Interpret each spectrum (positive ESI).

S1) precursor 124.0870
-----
62.9309=1
64.9289=1
66.0359=1
82.0528=1
83.0619=25 [C4H7N2+ (loss of C2H3N)]
84.0610=3
95.0534=1
97.0759=1 [C5H9N2+ (loss of HCN)]
105.0432=2
106.0678=2
107.0606=10 [C6H7N2+ (loss of NH3)]
108.0686=3
109.0777=1
122.0953=4
124.0869=100 [precursor]
-----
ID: Ion formula C6H10N3+; adduct and structure open. Estimated probability 1.00. Eluted at 731 s.

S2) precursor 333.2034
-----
105.0339=34 [C7H5O+]
106.0375=2
149.0593=100 [C9H9O2+ (loss of C9H21NaO2)]
150.0626=12
160.9909=2
179.0011=5
197.0114=8
215.0216=11
-----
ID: Ion formula C18H30NaO4+; adduct and structure open. This ion alone may not settle the call. Estimated probability 0.97. Eluted at 359 s.

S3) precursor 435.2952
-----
83.0513=4
83.0863=5 [C6H11+]
89.0609=18 [C4H9O2+]
105.0339=5
107.0684=4 [C4H11O3+]
111.0438=17 [C6H7O2+]
127.0763=5 [C7H11O2+]
145.1215=14 [C8H17O2+]
155.0698=100 [C8H11O3+]
156.0743=10
157.0858=22 [C8H13O3+]
163.0756=4
163.1324=23 [C8H19O3+]
173.0816=12 [C8H13O4+]
217.1075=9 [C10H17O5+]
261.1319=6 [C12H21O6+ (loss of C10H22O2)]
266.2845=8
317.1941=8 [C16H29O6+ (loss of C6H14O2)]
-----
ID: Tentative: Bis[2-(2-butoxyethoxy)ethyl] hexandioate (C22H42O8, [M+H]+), CCCCOCCOCCOC(=O)CCCCC(=O)OCCOCCOCCCC, or a close isomer. Eluted at 400 s.

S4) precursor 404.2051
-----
83.0510=7
91.0552=4 [C7H7+]
93.0702=19 [C7H9+]
105.0309=11
105.0696=100 [C8H9+]
106.0733=10
111.0450=10 [C6H7O2+]
119.0478=6 [C8H7O+]
121.0647=100 [C8H9O+]
122.0682=4
123.0784=5 [C8H11O+]
129.0536=7 [C6H9O3+]
147.0643=8 [C6H11O4+]
149.0596=8 [C9H9O2+]
163.0760=8 [C10H11O2+]
229.1408=7 [C12H21O4+ (loss of C10H9NO2)]
401.2845=5
-----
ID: C22H30NO6+; most likely C22H26O6 as [M+NH4]+. No structure assigned. Estimated probability 0.97. Eluted at 321 s.
Ranked candidates for C22H26O6 [M+NH4]+: Cc1ccc(C2OC3COC(c4ccc(C)cc4)OC3C(C(O)CO)O2)cc1 (46%); Cc1ccc(C2OCC(C(O)C(O)C3COC(c4ccc(C)cc4)O3)O2)cc1 (8%); Cc1ccccc1C1OC2COC(c3ccccc3C)OC2C(C(O)CO)O1 (5%); Cc1ccc(C2OCC(C3OC(c4ccc(C)cc4)OC3C(O)CO)O2)cc1 (5%); not listed (36%)

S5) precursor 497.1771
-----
97.1030=1
133.1013=1 [C10H13+]
149.0951=1 [C10H13O+]
155.1112=1
157.0843=1
233.0777=20
234.0773=3
245.1335=1
261.1073=4 [C13H18NaO4+]
285.0612=1 [C12H13O8+]
305.0994=1
381.0937=23 [C19H18NaO7+ (loss of C6H12O2)]
382.0972=6
494.2827=1
494.3211=1
495.2234=1
495.2759=2
497.1770=100 [precursor]
-----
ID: C25H30NaO9+; most likely C25H30O9 as [M+Na]+. No structure assigned. Estimated probability 0.90. Eluted at 339 s.

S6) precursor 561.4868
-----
81.0714=4 [C6H9+]
95.0861=5 [C7H11+]
109.1008=6 [C8H13+]
121.0642=4 [C8H9O+]
133.0862=7
165.1629=4 [C12H21+]
279.2298=4 [C18H31O2+]
293.2470=5 [C19H33O2+]
307.2617=7 [C20H35O2+]
321.2772=7 [C21H37O2+]
391.3566=4 [C26H47O2+ (loss of C10H18O2)]
405.3735=6 [C27H49O2+ (loss of C9H16O2)]
419.3863=8 [C28H51O2+ (loss of C8H14O2)]
449.3648=3 [C28H49O4+ (loss of C8H16)]
463.3761=7 [C29H51O4+ (loss of C7H14)]
543.4752=11 [C36H63O3+ (loss of H2O)]
544.4791=5
561.4866=100 [precursor]
-----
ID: Ion formula C36H65O4+; adduct and structure open. Estimated probability 0.97. Eluted at 412 s.

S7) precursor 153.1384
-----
82.0655=2 [C5H8N+ (loss of C4H9N)]
93.0455=2
95.0607=3 [C5H7N2+ (loss of C4H10)]
96.0807=8 [C6H10N+ (loss of C3H7N)]
97.0752=2 [C5H9N2+ (loss of C4H8)]
98.0836=4
109.0765=7 [C6H9N2+ (loss of C3H8)]
110.0800=4
111.0908=4 [C6H11N2+ (loss of C3H6)]
121.0763=2
123.0795=2
124.0838=2
125.1078=10 [C7H13N2+ (loss of C2H4)]
135.0914=2
136.0907=4
137.0938=4
151.1230=3
153.1386=100 [precursor]
-----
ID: Ion formula C9H17N2+; adduct and structure open. Estimated probability 1.00. Eluted at 732 s.

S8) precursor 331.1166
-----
105.0334=24 [C7H5O+]
121.0282=41 [C7H5O2+]
122.0324=3
149.0591=100 [C9H9O2+ (loss of C9H10O4)]
150.0627=8
165.0535=45 [C9H9O3+ (loss of C9H10O3)]
166.0577=4
-----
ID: C18H19O6+; most likely C18H18O6 as [M+H]+. No structure assigned. Class: Benzene and substituted derivatives. Estimated probability 1.00. Eluted at 310 s.
Ranked candidates for C18H18O6 [M+H]+: O=C(OCCOCCOC(=O)c1ccc(O)cc1)c1ccccc1 (in silico) (17%); O=C(OCCOCCOC(=O)c1ccccc1O)c1ccccc1 (in silico) (6%); not listed (77%)

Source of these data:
Species: Homo sapiens
Mass spectrometer: maXis
Preparation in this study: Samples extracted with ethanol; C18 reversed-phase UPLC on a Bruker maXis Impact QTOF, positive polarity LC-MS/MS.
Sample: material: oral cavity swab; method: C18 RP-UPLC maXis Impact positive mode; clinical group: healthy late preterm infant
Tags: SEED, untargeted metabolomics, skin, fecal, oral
